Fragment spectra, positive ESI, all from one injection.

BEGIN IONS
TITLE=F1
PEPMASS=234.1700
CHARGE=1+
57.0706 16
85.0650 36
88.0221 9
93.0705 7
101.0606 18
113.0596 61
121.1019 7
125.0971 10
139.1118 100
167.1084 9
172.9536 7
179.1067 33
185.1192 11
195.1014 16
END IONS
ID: C11H24NO4+; most likely C11H20O4 as [M+NH4]+. No structure assigned. Confidence 0.94. RT 171 s.
Fragment ions: 57.0706 C4H9+; 85.0650 C5H9O+; 93.0705 C7H9+; 101.0606 C5H9O2+; 113.0596 C6H9O2+; 121.1019 C9H13+; 125.0971 C8H13O+; 139.1118 C9H15O+

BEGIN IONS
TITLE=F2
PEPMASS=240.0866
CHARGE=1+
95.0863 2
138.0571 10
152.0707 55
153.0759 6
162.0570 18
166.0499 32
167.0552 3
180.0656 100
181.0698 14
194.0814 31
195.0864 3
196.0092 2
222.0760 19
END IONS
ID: The ion is C11H14NO5+. Confidence 1.00. RT 173 s.
Fragment ions: 152.0707 C8H10NO2+; 166.0499 C8H8NO3+; 180.0656 C9H10NO3+; 194.0814 C10H12NO3+; 222.0760 C11H12NO4+

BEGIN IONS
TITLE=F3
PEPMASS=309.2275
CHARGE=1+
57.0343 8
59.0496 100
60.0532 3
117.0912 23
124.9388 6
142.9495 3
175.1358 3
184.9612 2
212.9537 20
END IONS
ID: C15H33O6+; most likely C15H32O6 as [M+H]+. No structure assigned. Confidence 0.97. RT 174 s.
Ranked candidates for C15H32O6 [M+H]+: 0.28 PPG (5), CC(O)COC(C)COC(C)COC(C)COC(C)CO; 0.08 CC(O)COCC(C)OC(C)COCC(C)OC(C)CO; 0.04 CC(O)COC(C)COCC(C)OCC(C)OCC(C)O; 0.03 OCCCOCCCOCCCOCCCOCCCO; 0.57 something else
Fragment ions: 57.0343 C3H5O+; 59.0496 C3H7O+; 117.0912 C6H13O2+

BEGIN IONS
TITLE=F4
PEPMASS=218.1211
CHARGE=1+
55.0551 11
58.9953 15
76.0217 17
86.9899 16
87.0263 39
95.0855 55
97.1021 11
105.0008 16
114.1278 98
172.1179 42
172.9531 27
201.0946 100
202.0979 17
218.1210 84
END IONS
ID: C10H20NO2S+; most likely C10H19NO2S as [M+H]+. No structure assigned. Class: Carboxylic acids and derivatives. Confidence 0.96. RT 181 s.
Ranked candidates for C10H19NO2S [M+H]+: 0.38 2-hexyl-1,3-thiazolidine-4-carboxylic acid, CCCCCCC1NC(C(=O)O)CS1; 0.62 something else
Fragment ions: 55.0551 C4H7+; 58.9953 C2H3S+; 76.0217 C2H6NS+; 86.9899 C3H3OS+; 87.0263 C4H7S+; 95.0855 C7H11+; 97.1021 C7H13+; 105.0008 C3H5O2S+; 114.1278 C7H16N+; 201.0946 C10H17O2S+; 218.1210 C10H20NO2S+ (precursor)

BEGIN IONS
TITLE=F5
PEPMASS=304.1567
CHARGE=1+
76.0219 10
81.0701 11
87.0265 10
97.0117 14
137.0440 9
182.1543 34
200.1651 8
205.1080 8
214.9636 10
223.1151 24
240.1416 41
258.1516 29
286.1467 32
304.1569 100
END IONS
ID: C14H26NO4S+; most likely C14H25NO4S as [M+H]+. No structure assigned. Class: Carboxylic acids and derivatives. Confidence 0.95. RT 187 s.
Ranked candidates for C14H25NO4S [M+H]+: 0.15 O=C(O)CCCCCCCCCC1NC(C(=O)O)CS1 (in silico); 0.85 something else
Fragment ions: 76.0219 C2H6NS+; 81.0701 C6H9+; 87.0265 C4H7S+; 97.0117 C5H5S+; 182.1543 C11H20NO+; 200.1651 C11H22NO2+; 223.1151 C13H19OS+; 240.1416 C13H22NOS+; 258.1516 C13H24NO2S+; 286.1467 C14H24NO3S+; 304.1569 C14H26NO4S+ (precursor)

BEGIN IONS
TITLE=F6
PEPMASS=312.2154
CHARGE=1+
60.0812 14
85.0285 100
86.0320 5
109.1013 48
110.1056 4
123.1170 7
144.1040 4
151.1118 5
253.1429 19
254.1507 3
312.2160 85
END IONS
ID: Level 3: CAR 10:2 | C17H29NO4 | [M+H]+. RT 199 s.
Fragment ions: 60.0812 C3H10N+; 85.0285 C4H5O2+; 109.1013 C8H13+; 123.1170 C9H15+; 151.1118 C10H15O+; 253.1429 C14H21O4+; 312.2160 C17H30NO4+ (precursor)

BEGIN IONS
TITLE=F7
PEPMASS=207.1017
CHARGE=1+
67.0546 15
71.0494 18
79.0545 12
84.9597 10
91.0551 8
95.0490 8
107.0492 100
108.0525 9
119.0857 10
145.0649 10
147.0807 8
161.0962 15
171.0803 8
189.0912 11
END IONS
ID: The ion is C12H15O3+. Confidence 1.00. RT 213 s.
Fragment ions: 67.0546 C5H7+; 71.0494 C4H7O+; 79.0545 C6H7+; 91.0551 C7H7+; 95.0490 C6H7O+; 107.0492 C7H7O+; 119.0857 C9H11+; 145.0649 C10H9O+; 147.0807 C10H11O+; 161.0962 C11H13O+; 171.0803 C12H11O+; 189.0912 C12H13O2+

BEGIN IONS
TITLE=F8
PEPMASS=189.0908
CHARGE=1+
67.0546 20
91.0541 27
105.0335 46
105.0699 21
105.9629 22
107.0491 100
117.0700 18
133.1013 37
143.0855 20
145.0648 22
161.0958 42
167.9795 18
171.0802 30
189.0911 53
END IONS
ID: The ion is C12H13O2+. Confidence 0.99. RT 217 s.
Fragment ions: 67.0546 C5H7+; 91.0541 C7H7+; 105.0335 C7H5O+; 105.0699 C8H9+; 107.0491 C7H7O+; 117.0700 C9H9+; 133.1013 C10H13+; 143.0855 C11H11+; 145.0648 C10H9O+; 161.0958 C11H13O+; 171.0802 C12H11O+; 189.0911 C12H13O2+ (precursor)

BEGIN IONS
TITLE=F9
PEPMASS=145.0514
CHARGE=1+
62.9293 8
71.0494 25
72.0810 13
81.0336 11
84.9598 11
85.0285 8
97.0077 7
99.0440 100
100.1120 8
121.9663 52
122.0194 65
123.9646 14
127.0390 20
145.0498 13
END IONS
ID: The ion is C6H9O4+. Confidence 0.92. RT 223 s.
Fragment ions: 71.0494 C4H7O+; 81.0336 C5H5O+; 85.0285 C4H5O2+; 99.0440 C5H7O2+; 127.0390 C6H7O3+; 145.0498 C6H9O4+ (precursor)

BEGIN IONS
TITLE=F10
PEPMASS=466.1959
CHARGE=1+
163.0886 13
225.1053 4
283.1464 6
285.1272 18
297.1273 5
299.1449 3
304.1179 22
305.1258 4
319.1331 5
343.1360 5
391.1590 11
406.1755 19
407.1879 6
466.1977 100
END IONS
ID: C25H28N3O6+; most likely C25H27N3O6 as [M+H]+. No structure assigned. Class: Tetrapyrroles and derivatives. Confidence 0.93. RT 233 s.
Ranked candidates for C25H27N3O6 [M+H]+: 0.29 Uroerythrin, C=CC1=C(C)C(=O)N=C1C=c1[nH]c(=Cc2[nH]c(O)c(C)c2CCC(=O)O)c(CCC(=O)O)c1C; 0.25 C=CC1=C(C)C(=Cc2[nH]c(C=C3NC(=O)C(C)=C3CCC(=O)O)c(CCC(=O)O)c2C)NC1=O; 0.46 something else
Fragment ions: 285.1272 C21H17O+; 297.1273 C22H17O+; 299.1449 C22H19O+; 304.1179 C16H18NO5+; 305.1258 C16H19NO5+•; 319.1331 C21H19O3+; 406.1755 C23H24N3O4+; 466.1977 C25H28N3O6+ (precursor)

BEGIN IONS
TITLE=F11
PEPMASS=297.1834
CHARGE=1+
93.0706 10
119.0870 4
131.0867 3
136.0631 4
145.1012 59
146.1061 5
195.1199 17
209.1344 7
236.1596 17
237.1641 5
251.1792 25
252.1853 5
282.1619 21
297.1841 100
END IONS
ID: The ion is C20H25O2+. Class: Prenol lipids. Confidence 1.00. RT 234 s.
Fragment ions: 93.0706 C7H9+; 131.0867 C10H11+; 145.1012 C11H13+; 251.1792 C19H23+; 282.1619 C19H22O2+•; 297.1841 C20H25O2+ (precursor)

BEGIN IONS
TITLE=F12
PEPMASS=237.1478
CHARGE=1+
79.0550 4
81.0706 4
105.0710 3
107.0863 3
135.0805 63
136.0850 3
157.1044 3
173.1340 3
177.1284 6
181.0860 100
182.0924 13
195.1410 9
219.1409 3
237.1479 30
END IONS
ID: The ion is C14H21O3+. Confidence 1.00. RT 250 s.
Fragment ions: 79.0550 C6H7+; 81.0706 C6H9+; 135.0805 C9H11O+; 177.1284 C12H17O+; 181.0860 C10H13O3+; 182.0924 C10H14O3+•; 237.1479 C14H21O3+ (precursor)

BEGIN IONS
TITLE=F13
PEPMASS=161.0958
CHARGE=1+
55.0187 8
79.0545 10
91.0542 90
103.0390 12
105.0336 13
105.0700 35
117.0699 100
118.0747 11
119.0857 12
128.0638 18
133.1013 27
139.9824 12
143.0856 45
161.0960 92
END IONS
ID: The ion is C11H13O+. Confidence 1.00. RT 255 s.
Fragment ions: 55.0187 C3H3O+; 79.0545 C6H7+; 91.0542 C7H7+; 105.0336 C7H5O+; 105.0700 C8H9+; 117.0699 C9H9+; 119.0857 C9H11+; 133.1013 C10H13+; 143.0856 C11H11+; 161.0960 C11H13O+ (precursor)

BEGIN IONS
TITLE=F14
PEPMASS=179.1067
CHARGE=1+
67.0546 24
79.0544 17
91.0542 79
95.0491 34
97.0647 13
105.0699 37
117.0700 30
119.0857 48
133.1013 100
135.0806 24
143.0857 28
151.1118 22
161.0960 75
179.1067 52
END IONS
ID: The ion is C11H15O2+. Confidence 1.00. RT 256 s.
Fragment ions: 67.0546 C5H7+; 79.0544 C6H7+; 91.0542 C7H7+; 95.0491 C6H7O+; 97.0647 C6H9O+; 105.0699 C8H9+; 117.0700 C9H9+; 119.0857 C9H11+; 133.1013 C10H13+; 135.0806 C9H11O+; 143.0857 C11H11+; 151.1118 C10H15O+; 161.0960 C11H13O+; 179.1067 C11H15O2+ (precursor)

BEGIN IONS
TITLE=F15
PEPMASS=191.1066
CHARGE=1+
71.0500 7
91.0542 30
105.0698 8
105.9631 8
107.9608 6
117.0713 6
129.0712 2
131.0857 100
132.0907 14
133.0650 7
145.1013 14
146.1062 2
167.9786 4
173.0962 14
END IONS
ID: The ion is C12H15O2+. Confidence 1.00. RT 261 s.
Fragment ions: 71.0500 C4H7O+; 91.0542 C7H7+; 105.0698 C8H9+; 131.0857 C10H11+; 133.0650 C9H9O+; 145.1013 C11H13+; 173.0962 C12H13O+

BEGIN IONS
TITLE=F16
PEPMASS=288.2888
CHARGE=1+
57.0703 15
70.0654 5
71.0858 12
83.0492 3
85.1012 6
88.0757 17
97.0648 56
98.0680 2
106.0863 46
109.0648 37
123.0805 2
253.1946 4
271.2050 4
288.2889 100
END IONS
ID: The ion is C17H38NO2+. Class: Fatty Acyls. Confidence 1.00. RT 262 s.
Fragment ions: 57.0703 C4H9+; 71.0858 C5H11+; 83.0492 C5H7O+; 85.1012 C6H13+; 97.0648 C6H9O+; 288.2889 C17H38NO2+ (precursor)

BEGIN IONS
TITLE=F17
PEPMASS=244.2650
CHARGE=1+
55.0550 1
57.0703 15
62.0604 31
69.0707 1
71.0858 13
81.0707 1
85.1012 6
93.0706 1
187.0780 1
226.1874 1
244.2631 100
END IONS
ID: C15H34NO+; most likely C15H33NO as [M+H]+. No structure assigned. Confidence 0.99. RT 272 s.
Ranked candidates for C15H33NO [M+H]+: 0.16 2-(tridecan-2-ylamino)ethanol, CCCCCCCCCCCC(C)NCCO; 0.84 something else
Fragment ions: 57.0703 C4H9+; 62.0604 C2H8NO+; 71.0858 C5H11+; 85.1012 C6H13+; 244.2631 C15H34NO+ (precursor)

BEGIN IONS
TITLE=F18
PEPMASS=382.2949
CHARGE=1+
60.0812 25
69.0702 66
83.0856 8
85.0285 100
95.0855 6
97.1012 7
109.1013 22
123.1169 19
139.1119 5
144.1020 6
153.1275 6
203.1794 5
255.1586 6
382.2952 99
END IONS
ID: The ion is C22H40NO4+. Confidence 1.00. RT 280 s.
Fragment ions: 60.0812 C3H10N+; 69.0702 C5H9+; 83.0856 C6H11+; 85.0285 C4H5O2+; 95.0855 C7H11+; 97.1012 C7H13+; 109.1013 C8H13+; 123.1169 C9H15+; 139.1119 C9H15O+; 144.1020 C7H14NO2+; 153.1275 C10H17O+; 203.1794 C15H23+; 255.1586 C14H23O4+; 382.2952 C22H40NO4+ (precursor)

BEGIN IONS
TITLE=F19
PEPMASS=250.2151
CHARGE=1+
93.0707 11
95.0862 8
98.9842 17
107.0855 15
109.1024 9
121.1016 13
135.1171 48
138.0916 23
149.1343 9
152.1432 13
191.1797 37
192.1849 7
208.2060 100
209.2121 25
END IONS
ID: The ion is C16H28NO+. Confidence 0.99. RT 284 s.
Fragment ions: 93.0707 C7H9+; 95.0862 C7H11+; 107.0855 C8H11+; 109.1024 C8H13+; 121.1016 C9H13+; 135.1171 C10H15+; 138.0916 C8H12NO+; 152.1432 C10H18N+; 191.1797 C14H23+; 208.2060 C14H26N+

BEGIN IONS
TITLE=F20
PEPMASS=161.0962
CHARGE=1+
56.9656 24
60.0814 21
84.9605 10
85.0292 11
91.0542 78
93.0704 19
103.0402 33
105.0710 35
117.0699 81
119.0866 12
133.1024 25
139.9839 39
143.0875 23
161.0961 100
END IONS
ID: The ion is C11H13O+. Confidence 1.00. RT 284 s.
Fragment ions: 91.0542 C7H7+; 93.0704 C7H9+; 105.0710 C8H9+; 117.0699 C9H9+; 119.0866 C9H11+; 133.1024 C10H13+; 161.0961 C11H13O+ (precursor)

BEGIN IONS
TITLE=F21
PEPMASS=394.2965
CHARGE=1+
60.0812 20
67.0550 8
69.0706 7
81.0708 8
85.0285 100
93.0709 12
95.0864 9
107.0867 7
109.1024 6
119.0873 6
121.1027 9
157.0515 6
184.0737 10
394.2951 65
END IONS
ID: The ion is C23H40NO4+. Class: Fatty Acyls. Confidence 1.00. RT 294 s.
Fragment ions: 60.0812 C3H10N+; 67.0550 C5H7+; 69.0706 C5H9+; 81.0708 C6H9+; 85.0285 C4H5O2+; 93.0709 C7H9+; 95.0864 C7H11+; 107.0867 C8H11+; 109.1024 C8H13+; 184.0737 C9H12O4+•; 394.2951 C23H40NO4+ (precursor)

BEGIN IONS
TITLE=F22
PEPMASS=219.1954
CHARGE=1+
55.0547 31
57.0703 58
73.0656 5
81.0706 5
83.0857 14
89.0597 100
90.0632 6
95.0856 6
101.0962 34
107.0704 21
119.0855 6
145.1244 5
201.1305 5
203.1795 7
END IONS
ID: C12H27O3+; most likely C12H26O3 as [M+H]+. No structure assigned. Class: Organooxygen compounds. Confidence 1.00. RT 302 s.
Ranked candidates for C12H26O3 [M+H]+: 0.48 1-[2-(2-butoxyethoxy)ethoxy]butane, CCCCOCCOCCOCCCC; 0.52 something else
Fragment ions: 55.0547 C4H7+; 57.0703 C4H9+; 73.0656 C4H9O+; 81.0706 C6H9+; 83.0857 C6H11+; 95.0856 C7H11+; 101.0962 C6H13O+; 107.0704 C4H11O3+

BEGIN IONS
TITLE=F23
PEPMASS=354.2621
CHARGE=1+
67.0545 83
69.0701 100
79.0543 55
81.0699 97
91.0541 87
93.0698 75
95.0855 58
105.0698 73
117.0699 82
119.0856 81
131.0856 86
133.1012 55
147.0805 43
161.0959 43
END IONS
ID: C20H36NO4+; most likely C20H32O4 as [M+NH4]+. No structure assigned. Class: Fatty Acyls. Confidence 0.93. RT 306 s.
Fragment ions: 67.0545 C5H7+; 69.0701 C5H9+; 79.0543 C6H7+; 81.0699 C6H9+; 91.0541 C7H7+; 93.0698 C7H9+; 95.0855 C7H11+; 105.0698 C8H9+; 117.0699 C9H9+; 119.0856 C9H11+; 131.0856 C10H11+; 133.1012 C10H13+; 147.0805 C10H11O+; 161.0959 C11H13O+

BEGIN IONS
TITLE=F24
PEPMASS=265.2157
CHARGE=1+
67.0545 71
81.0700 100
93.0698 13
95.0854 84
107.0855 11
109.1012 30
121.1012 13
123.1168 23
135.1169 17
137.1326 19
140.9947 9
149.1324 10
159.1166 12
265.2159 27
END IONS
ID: The ion is C17H29O2+. Confidence 1.00. RT 309 s.
Fragment ions: 67.0545 C5H7+; 81.0700 C6H9+; 93.0698 C7H9+; 95.0854 C7H11+; 107.0855 C8H11+; 109.1012 C8H13+; 121.1012 C9H13+; 123.1168 C9H15+; 135.1169 C10H15+; 137.1326 C10H17+; 149.1324 C11H17+; 265.2159 C17H29O2+ (precursor)

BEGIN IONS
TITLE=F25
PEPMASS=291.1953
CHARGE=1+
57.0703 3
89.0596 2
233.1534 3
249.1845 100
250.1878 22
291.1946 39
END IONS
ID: The ion is C18H27O3+. Confidence 0.98. RT 310 s.
Fragment ions: 249.1845 C16H25O2+; 291.1946 C18H27O3+ (precursor)

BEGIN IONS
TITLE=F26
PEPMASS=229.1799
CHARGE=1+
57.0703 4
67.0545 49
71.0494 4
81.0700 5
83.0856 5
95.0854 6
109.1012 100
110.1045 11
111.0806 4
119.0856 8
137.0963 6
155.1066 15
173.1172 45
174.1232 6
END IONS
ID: C13H25O3+; most likely C13H24O3 as [M+H]+. No structure assigned. Confidence 0.96. RT 312 s.
Ranked candidates for C13H24O3 [M+H]+: 0.11 butyl 8-oxononanoate, CCCCOC(=O)CCCCCCC(C)=O; 0.03 5-(butoxymethyl)-3-butyloxolan-2-one, CCCCOCC1CC(CCCC)C(=O)O1; 0.86 something else
Fragment ions: 57.0703 C4H9+; 67.0545 C5H7+; 81.0700 C6H9+; 83.0856 C6H11+; 95.0854 C7H11+; 109.1012 C8H13+; 119.0856 C9H11+; 155.1066 C9H15O2+; 173.1172 C9H17O3+

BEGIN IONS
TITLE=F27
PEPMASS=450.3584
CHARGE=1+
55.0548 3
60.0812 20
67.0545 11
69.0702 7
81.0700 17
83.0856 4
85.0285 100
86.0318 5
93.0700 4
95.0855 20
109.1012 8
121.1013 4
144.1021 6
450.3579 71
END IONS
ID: The ion is C27H48NO4+. Confidence 1.00. RT 314 s.
Fragment ions: 60.0812 C3H10N+; 67.0545 C5H7+; 69.0702 C5H9+; 81.0700 C6H9+; 85.0285 C4H5O2+; 95.0855 C7H11+; 109.1012 C8H13+; 144.1021 C7H14NO2+; 450.3579 C27H48NO4+ (precursor)

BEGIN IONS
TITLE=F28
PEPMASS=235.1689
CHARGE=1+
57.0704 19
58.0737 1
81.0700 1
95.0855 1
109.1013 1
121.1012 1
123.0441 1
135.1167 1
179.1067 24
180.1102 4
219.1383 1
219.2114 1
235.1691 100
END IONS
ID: The ion is C15H23O2+. Confidence 1.00. RT 316 s.
Fragment ions: 57.0704 C4H9+; 123.0441 C7H7O2+; 179.1067 C11H15O2+; 235.1691 C15H23O2+ (precursor)

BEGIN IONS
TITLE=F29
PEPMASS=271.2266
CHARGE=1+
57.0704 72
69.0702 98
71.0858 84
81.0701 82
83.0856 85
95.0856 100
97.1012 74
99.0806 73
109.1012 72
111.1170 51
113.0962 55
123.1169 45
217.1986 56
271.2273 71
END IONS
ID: The ion is C16H31O3+. Class: Fatty Acyls. Confidence 1.00. RT 317 s.
Fragment ions: 57.0704 C4H9+; 69.0702 C5H9+; 71.0858 C5H11+; 81.0701 C6H9+; 83.0856 C6H11+; 95.0856 C7H11+; 97.1012 C7H13+; 99.0806 C6H11O+; 109.1012 C8H13+; 111.1170 C8H15+; 113.0962 C7H13O+; 123.1169 C9H15+; 271.2273 C16H31O3+ (precursor)

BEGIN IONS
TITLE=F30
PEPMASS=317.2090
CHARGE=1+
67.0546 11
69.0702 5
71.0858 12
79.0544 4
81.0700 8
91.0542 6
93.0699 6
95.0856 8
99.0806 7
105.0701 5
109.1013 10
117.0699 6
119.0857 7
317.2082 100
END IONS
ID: The ion is C18H30NaO3+. This ion alone may not settle the call. Confidence 0.98. RT 318 s.
Fragment ions: 67.0546 C5H7+; 69.0702 C5H9+; 71.0858 C5H11+; 79.0544 C6H7+; 81.0700 C6H9+; 91.0542 C7H7+; 93.0699 C7H9+; 95.0856 C7H11+; 99.0806 C6H11O+; 105.0701 C8H9+; 109.1013 C8H13+; 117.0699 C9H9+; 119.0857 C9H11+; 317.2082 C18H30NaO3+ (precursor)

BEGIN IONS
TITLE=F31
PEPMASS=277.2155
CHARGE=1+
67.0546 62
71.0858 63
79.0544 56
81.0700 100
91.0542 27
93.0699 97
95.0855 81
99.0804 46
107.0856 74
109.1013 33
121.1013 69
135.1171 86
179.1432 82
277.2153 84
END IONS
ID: The ion is C18H29O2+. Confidence 1.00. RT 318 s.
Fragment ions: 67.0546 C5H7+; 71.0858 C5H11+; 79.0544 C6H7+; 81.0700 C6H9+; 91.0542 C7H7+; 93.0699 C7H9+; 95.0855 C7H11+; 99.0804 C6H11O+; 107.0856 C8H11+; 109.1013 C8H13+; 121.1013 C9H13+; 135.1171 C10H15+; 179.1432 C12H19O+; 277.2153 C18H29O2+ (precursor)

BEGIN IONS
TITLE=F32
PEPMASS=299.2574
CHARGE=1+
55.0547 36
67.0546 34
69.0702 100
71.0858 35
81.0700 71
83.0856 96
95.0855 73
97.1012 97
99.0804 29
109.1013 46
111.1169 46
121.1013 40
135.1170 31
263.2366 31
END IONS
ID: The ion is C18H35O3+. Confidence 1.00. RT 319 s.
Fragment ions: 55.0547 C4H7+; 67.0546 C5H7+; 69.0702 C5H9+; 71.0858 C5H11+; 81.0700 C6H9+; 83.0856 C6H11+; 95.0855 C7H11+; 97.1012 C7H13+; 99.0804 C6H11O+; 109.1013 C8H13+; 111.1169 C8H15+; 121.1013 C9H13+; 135.1170 C10H15+; 263.2366 C18H31O+

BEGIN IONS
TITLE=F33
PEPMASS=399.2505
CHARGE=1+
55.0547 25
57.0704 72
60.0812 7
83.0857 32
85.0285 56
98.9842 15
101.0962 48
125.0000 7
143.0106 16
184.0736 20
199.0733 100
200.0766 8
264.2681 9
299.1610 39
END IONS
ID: C18H39O7P, seen as [M+H]+; assigned to Tri(butoxyethyl)phosphate, CCCCOCCOP(=O)(OCCOCCCC)OCCOCCCC. Class: Organic phosphoric acids and derivatives. Confidence 0.92. RT 320 s.
Ranked candidates for C18H39O7P [M+H]+: 0.92 Tri(butoxyethyl)phosphate, CCCCOCCOP(=O)(OCCOCCCC)OCCOCCCC; 0.08 something else
Fragment ions: 55.0547 C4H7+; 57.0704 C4H9+ (*CCCC); 83.0857 C6H11+; 85.0285 C4H5O2+; 98.9842 H4O4P+; 101.0962 C6H13O+ (*CCOCCCC); 125.0000 C2H6O4P+; 143.0106 C2H8O5P+; 184.0736 C9H12O4+•; 199.0733 C6H16O5P+; 299.1610 C12H28O6P+ (*OP(=O)(OCCOCCCC)OCCOCCCC)

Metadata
Source: Mus musculus
Acquired on: Q-Exactive
Preparation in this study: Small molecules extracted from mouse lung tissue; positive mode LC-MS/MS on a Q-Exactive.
Sample: medium: high-fat diet; treatment: air control; time: 6 weeks; latitude and longitude as deposited: 32.84 N, 117.26 W; method: positive mode LC-MS/MS, Q-Exactive; setting: On counter; material: lung tissue; genotype: LDLR knockout
Dataset: Mouse Lung Tissue Extract
Repository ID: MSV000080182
